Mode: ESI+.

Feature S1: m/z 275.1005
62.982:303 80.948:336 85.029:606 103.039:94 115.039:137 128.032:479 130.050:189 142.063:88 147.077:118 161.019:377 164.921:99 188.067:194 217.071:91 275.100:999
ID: C12H16N2NaO4+; most likely C12H16N2O4 as [M+Na]+. No structure assigned. tR 0.5 min.
Assigned peaks: 85.029: C4H5O2+ (loss of C8H11N2NaO2) | 103.039: C4H7O3+ (loss of C8H9N2NaO) | 115.039: C5H7O3+ (loss of C7H9N2NaO) | 128.032: C3H7NNaO3+ (loss of C9H9NO) | 130.050: C5H8NO3+ (loss of C7H8NNaO) | 142.063: C8H9NNa+ (loss of C4H7NO4) | 147.077: C5H11N2O3+ (loss of C7H5NaO) | 217.071: C10H12NNaO3+• | 275.100: C12H16N2NaO4+ precursor
Ranked candidates for C12H16N2O4 [M+Na]+: H-Phe-Ser-OH, NC(Cc1ccccc1)C(=O)NC(CO)C(=O)O (5%) | Ser-phe, NC(CO)C(=O)NC(Cc1ccccc1)C(=O)O (5%) | something else (90%)

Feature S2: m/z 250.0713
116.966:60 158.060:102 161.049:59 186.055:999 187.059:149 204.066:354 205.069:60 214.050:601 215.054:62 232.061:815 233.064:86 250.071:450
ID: C12H12NO5+; most likely C12H11NO5 as [M+H]+. No structure assigned. tR 1.0 min.
Assigned peaks: 158.060: C10H8NO+ (loss of C2H4O4) | 186.055: C11H8NO2+ (loss of CH2O2 + H2O) | 204.066: C11H10NO3+ (loss of CH2O2) | 214.050: C12H8NO3+ (loss of 2 H2O) | 232.061: C12H10NO4+ (loss of H2O) | 250.071: C12H12NO5+ precursor
Ranked candidates for C12H11NO5 [M+H]+: 2,3-dihydroxy-3-(4-oxo-1H-quinolin-8-yl)propanoic acid, O=C(O)C(O)C(O)c1cccc2c(=O)cc[nH]c12 (28%) | something else (72%)

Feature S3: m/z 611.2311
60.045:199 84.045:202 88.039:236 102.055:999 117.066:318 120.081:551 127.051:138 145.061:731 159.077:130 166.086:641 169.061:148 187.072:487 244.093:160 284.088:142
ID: C25H35N6O12+; most likely C25H34N6O12 as [M+H]+. No structure assigned. tR 2.1 min.
Assigned peaks: 60.045: C2H6NO+ | 84.045: C4H6NO+ | 88.039: C3H6NO2+ | 102.055: C4H8NO2+ | 117.066: C4H9N2O2+ | 120.081: C8H10N+ | 127.051: C5H7N2O2+ | 145.061: C5H9N2O3+ | 159.077: C6H11N2O3+ | 166.086: C9H12NO2+ | 169.061: C7H9N2O3+ | 187.072: C7H11N2O4+ | 244.093: C9H14N3O5+ | 284.088: C11H14N3O6+

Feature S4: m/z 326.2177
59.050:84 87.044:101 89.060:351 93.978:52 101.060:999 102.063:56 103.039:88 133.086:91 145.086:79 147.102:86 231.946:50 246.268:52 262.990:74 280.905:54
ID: The ion is C14H32NO7+. tR 2.4 min.
Assigned peaks: 59.050: C3H7O+ | 87.044: C4H7O2+ | 89.060: C4H9O2+ | 101.060: C5H9O2+ | 103.039: C4H7O3+ | 133.086: C6H13O3+ (loss of C8H19NO4) | 145.086: C7H13O3+ (loss of C7H19NO4) | 147.102: C7H15O3+ (loss of C7H17NO4)

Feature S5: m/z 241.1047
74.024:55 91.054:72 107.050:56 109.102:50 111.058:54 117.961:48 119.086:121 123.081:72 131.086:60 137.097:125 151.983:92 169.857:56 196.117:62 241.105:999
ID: C10H18NaO5+; most likely C10H18O5 as [M+Na]+. No structure assigned. This ion alone may not settle the call. tR 2.8 min.
Assigned peaks: 91.054: C7H7+ (loss of C3H11NaO5) | 107.050: C7H7O+ (loss of C3H11NaO4) | 109.102: C8H13+ (loss of C2H5NaO5) | 119.086: C9H11+ (loss of CH7NaO5) | 123.081: C8H11O+ (loss of C2H7NaO4) | 131.086: C10H11+ (loss of H7NaO5) | 137.097: C9H13O+ (loss of CH5NaO4) | 241.105: C10H18NaO5+ precursor

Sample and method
Sample origin: Homo sapiens
Instrument: Q Exactive
Study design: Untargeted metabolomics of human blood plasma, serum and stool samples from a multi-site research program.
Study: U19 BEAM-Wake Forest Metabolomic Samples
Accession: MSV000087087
